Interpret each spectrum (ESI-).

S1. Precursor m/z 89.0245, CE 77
strong (>30%): 43.0189 [C2H3O- (CH2O2 lost)] 89.0246 [C3H5O3- (precursor)]
medium (5-30%): 41.0034 [C2HO- (CH4O2 lost)] 67.0577
Interpretation: The ion is C3H5O3-. Confidence 1.00. Eluted at 412 s.

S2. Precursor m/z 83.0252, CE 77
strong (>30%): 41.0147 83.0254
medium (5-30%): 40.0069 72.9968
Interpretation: The ion is C3H3N2O-. Confidence 1.00. Eluted at 414 s.
Possible structures for C3H4N2O [M-H]- (probability): 1,3-Dihydroimidazol-2-one, O=c1[nH]cc[nH]1: 28%; 4H-1,3-oxazol-5-imine, N=C1CN=CO1: 5%; Cyanoacetamide, N#CCC(N)=O: 5%; none of these: 62%

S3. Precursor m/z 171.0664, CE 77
strong (>30%): 127.0768 [C7H11O2- (CO2 lost)]
medium (5-30%): 43.0684 68.9815 128.9662 171.0672 [C8H11O4- (precursor)]
Interpretation: C8H11O4-; most likely C8H12O4 as [M-H]-. No structure assigned. Confidence 0.96. Eluted at 418 s.
Possible structures for C8H12O4 [M-H]- (probability): 1,4-Cyclohexanedicarboxylic acid, O=C(O)C1CCC(C(=O)O)CC1: 30%; 2,4-dimethylcyclobutane-1,1-dicarboxylic acid, CC1CC(C)C1(C(=O)O)C(=O)O: 3%; none of these: 67%

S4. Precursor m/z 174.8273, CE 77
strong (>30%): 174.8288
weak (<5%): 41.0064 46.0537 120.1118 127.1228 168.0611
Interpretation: No annotation. Eluted at 424 s.

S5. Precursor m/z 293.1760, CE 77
strong (>30%): 220.1465 [C14H20O2-•] 221.1550 [C14H21O2- (C3H4O2 lost)] 236.1051 [C13H16O4-•]
medium (5-30%): 60.9163 71.0140 [C3H3O2-] 117.1238
Interpretation: The ion is best explained as C17H25O4-. Eluted at 425 s.

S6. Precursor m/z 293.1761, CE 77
strong (>30%): 220.1473 [C14H20O2-•] 221.1550 [C14H21O2- (C3H4O2 lost)] 236.1057 [C13H16O4-•]
medium (5-30%): 53.9586 192.1161 [C12H16O2-•] 245.7522
Interpretation: Level 4: C17H25O4-. Eluted at 429 s.

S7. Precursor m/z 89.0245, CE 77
strong (>30%): 43.0190 [C2H3O- (CH2O2 lost)] 89.0246 [C3H5O3- (precursor)]
medium (5-30%): 41.0034 [C2HO- (CH4O2 lost)] 73.0483
Interpretation: The ion is C3H5O3-. Confidence 1.00. Eluted at 431 s.

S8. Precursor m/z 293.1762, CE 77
strong (>30%): 220.1473 [C14H20O2-•] 221.1550 [C14H21O2- (C3H4O2 lost)] 236.1055 [C13H16O4-•]
medium (5-30%): 171.0986 192.1160
weak (<5%): 106.1302
Interpretation: Formula only (level 4): ion C17H25O4-; adduct uncertain. Eluted at 433 s.

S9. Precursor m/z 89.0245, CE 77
strong (>30%): 43.0191 [C2H3O- (CH2O2 lost)] 89.0246 [C3H5O3- (precursor)]
medium (5-30%): 46.0011 58.0229
Interpretation: The ion is C3H5O3-. Confidence 1.00. Eluted at 434 s.

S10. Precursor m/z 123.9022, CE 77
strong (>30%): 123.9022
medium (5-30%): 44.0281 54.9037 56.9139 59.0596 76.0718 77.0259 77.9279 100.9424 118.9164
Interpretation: Unassigned. Eluted at 435 s.

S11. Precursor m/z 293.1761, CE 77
strong (>30%): 220.1472 [C14H20O2-•] 221.1547 [C14H21O2- (C3H4O2 lost)] 236.1055 [C13H16O4-•]
medium (5-30%): 71.0141 [C3H3O2-]
weak (<5%): 198.8975 210.9576
Interpretation: Level 4: C17H25O4-. Eluted at 436 s.

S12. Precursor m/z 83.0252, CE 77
strong (>30%): 41.0146 83.0253 [C3H3N2O- (precursor)]
medium (5-30%): 40.0066 68.0017 [C2N2O-•]
Interpretation: C3H3N2O-; most likely C3H4N2O as [M-H]-. No structure assigned. Confidence 0.99. Eluted at 439 s.
Possible structures for C3H4N2O [M-H]- (probability): N-cyanoacetamide, CC(=O)NC#N: 43%; none of these: 57%

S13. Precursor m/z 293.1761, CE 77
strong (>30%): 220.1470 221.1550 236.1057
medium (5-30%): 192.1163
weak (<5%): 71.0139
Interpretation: No confident match or formula. Eluted at 440 s.

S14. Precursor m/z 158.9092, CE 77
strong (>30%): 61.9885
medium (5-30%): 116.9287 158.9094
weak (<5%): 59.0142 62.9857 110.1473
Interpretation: No confident match or formula. Eluted at 441 s.

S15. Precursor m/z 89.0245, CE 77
strong (>30%): 89.0245 [C3H5O3- (precursor)]
medium (5-30%): 41.0034 [C2HO- (CH4O2 lost)] 43.0171 43.0190 [C2H3O- (CH2O2 lost)]
Interpretation: The ion is C3H5O3-. Class: Hydroxy acids and derivatives. Confidence 1.00. Eluted at 451 s.

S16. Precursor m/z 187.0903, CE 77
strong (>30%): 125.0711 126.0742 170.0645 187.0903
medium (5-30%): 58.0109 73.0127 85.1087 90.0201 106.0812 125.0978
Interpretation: No annotation. Eluted at 452 s.

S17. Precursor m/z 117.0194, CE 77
strong (>30%): 73.0296 [C3H5O2- (CO2 lost)] 117.0196 [C4H5O4- (precursor)]
medium (5-30%): 99.0090 [C4H3O3- (H2O lost)]
Interpretation: C4H5O4-; most likely C4H6O4 as [M-H]-. No structure assigned. Confidence 0.95. Eluted at 453 s.
Possible structures for C4H6O4 [M-H]- (probability): Succinic acid, O=C(O)CCC(=O)O: 36%; none of these: 64%

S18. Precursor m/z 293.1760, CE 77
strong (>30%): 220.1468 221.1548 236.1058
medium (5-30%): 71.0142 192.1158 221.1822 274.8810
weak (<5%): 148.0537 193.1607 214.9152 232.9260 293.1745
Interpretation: Not annotated. Eluted at 455 s.

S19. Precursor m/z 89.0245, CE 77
strong (>30%): 43.0191 [C2H3O- (CH2O2 lost)] 89.0246 [C3H5O3- (precursor)]
medium (5-30%): 41.0033 [C2HO- (CH4O2 lost)] 58.9843
weak (<5%): 65.9163
Interpretation: The ion is C3H5O3-. Confidence 1.00. Eluted at 455 s.

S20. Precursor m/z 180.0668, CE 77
strong (>30%): 61.9885 72.0092 [C2H2NO2-] 119.0502 [C8H7O- (CH3NO2 lost)] 162.0079 163.0406 [C9H7O3- (NH3 lost)] 180.0670 [C9H10NO3- (precursor)]
Interpretation: The ion is C9H10NO3-. Confidence 1.00. Eluted at 456 s.

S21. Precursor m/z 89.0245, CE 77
strong (>30%): 43.0190 [C2H3O- (CH2O2 lost)] 89.0246 [C3H5O3- (precursor)]
medium (5-30%): 41.0034 [C2HO- (CH4O2 lost)]
weak (<5%): 47.8971
Interpretation: The ion is C3H5O3-. Confidence 1.00. Eluted at 459 s.

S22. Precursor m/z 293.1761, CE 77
strong (>30%): 220.1471 [C14H20O2-•] 221.1549 [C14H21O2- (C3H4O2 lost)] 236.1052 [C13H16O4-•]
medium (5-30%): 192.1161 274.8818
weak (<5%): 136.0896 268.2306 281.3393
Interpretation: C17H25O4- fits the precursor and fragments; [M+CH3COO]- of C15H22O2. Structure not assigned. Eluted at 459 s.

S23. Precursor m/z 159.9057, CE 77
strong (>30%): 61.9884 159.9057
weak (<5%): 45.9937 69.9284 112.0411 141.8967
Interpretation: No confident match or formula. Eluted at 459 s.

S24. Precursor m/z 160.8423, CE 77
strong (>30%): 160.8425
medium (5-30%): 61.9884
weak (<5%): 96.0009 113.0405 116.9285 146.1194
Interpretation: No confident match or formula. Eluted at 460 s.

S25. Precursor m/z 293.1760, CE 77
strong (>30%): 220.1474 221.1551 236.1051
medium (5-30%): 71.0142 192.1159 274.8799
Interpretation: No annotation. Eluted at 463 s.

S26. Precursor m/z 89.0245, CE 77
strong (>30%): 43.0191 [C2H3O- (CH2O2 lost)] 89.0246 [C3H5O3- (precursor)]
medium (5-30%): 41.0034 [C2HO- (CH4O2 lost)]
weak (<5%): 59.0142 [C2H3O2- (CH2O lost)]
Interpretation: The ion is C3H5O3-. Confidence 1.00. Eluted at 466 s.

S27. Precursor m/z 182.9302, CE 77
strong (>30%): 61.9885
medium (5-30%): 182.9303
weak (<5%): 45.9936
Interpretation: No confident match or formula. Eluted at 467 s.

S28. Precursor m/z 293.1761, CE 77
strong (>30%): 220.1465 [C14H20O2-•] 221.1555 [C14H21O2- (C3H4O2 lost)] 236.1055 [C13H16O4-•]
medium (5-30%): 71.0140 [C3H3O2-] 189.0591
Interpretation: The ion is best explained as C17H25O4-. Eluted at 470 s.

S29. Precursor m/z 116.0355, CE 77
strong (>30%): 41.9986 [CNO- (C3H6O2 lost)] 72.0457 [C3H6NO- (CO2 lost)] 98.0250 [C4H4NO2- (H2O lost)] 116.0359 [C4H6NO3- (precursor)]
medium (5-30%): 73.0296 [C3H5O2- (HNCO lost)] 74.0248 [C2H4NO2- (C2H2O lost)]
Interpretation: The ion is C4H6NO3-. Confidence 1.00. Eluted at 471 s.

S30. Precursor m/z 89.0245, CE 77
strong (>30%): 43.0190 [C2H3O- (CH2O2 lost)] 89.0246 [C3H5O3- (precursor)]
medium (5-30%): 41.0034 [C2HO- (CH4O2 lost)]
weak (<5%): 40.0309 68.0978
Interpretation: The ion is C3H5O3-. Confidence 1.00. Eluted at 474 s.

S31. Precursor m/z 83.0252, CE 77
strong (>30%): 41.0146 83.0252 [C3H3N2O- (precursor)]
medium (5-30%): 40.0068 68.0018 [C2N2O-•]
weak (<5%): 64.0564
Interpretation: C3H3N2O-; most likely C3H4N2O as [M-H]-. No structure assigned. Confidence 0.99. Eluted at 474 s.
Possible structures for C3H4N2O [M-H]- (probability): N-cyanoacetamide, CC(=O)NC#N: 43%; none of these: 57%

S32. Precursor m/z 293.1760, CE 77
strong (>30%): 220.1470 [C14H20O2-•] 221.1550 [C14H21O2- (C3H4O2 lost)] 236.1053 [C13H16O4-•]
medium (5-30%): 71.0141 [C3H3O2-] 274.8820
Interpretation: Level 4: C17H25O4-. Eluted at 474 s.

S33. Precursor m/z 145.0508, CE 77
strong (>30%): 83.0504 [C5H7O- (CH2O3 lost)] 101.0611 [C5H9O2- (CO2 lost)] 145.0511 [C6H9O4- (precursor)]
medium (5-30%): 73.9380 81.0350 [C5H5O- (CH2O2 + H2O lost)] 101.0723 101.8801 117.0177
Interpretation: The ion is C6H9O4-. Class: Fatty Acyls. Confidence 1.00. Eluted at 474 s.

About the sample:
Species: Escherichia coli
MS platform: Thermo Orbitrap Exploris 240
Strain: clinical isolate
Material: bacterial cell pellet
Time: 0 h
Dose: 4x MIC
Data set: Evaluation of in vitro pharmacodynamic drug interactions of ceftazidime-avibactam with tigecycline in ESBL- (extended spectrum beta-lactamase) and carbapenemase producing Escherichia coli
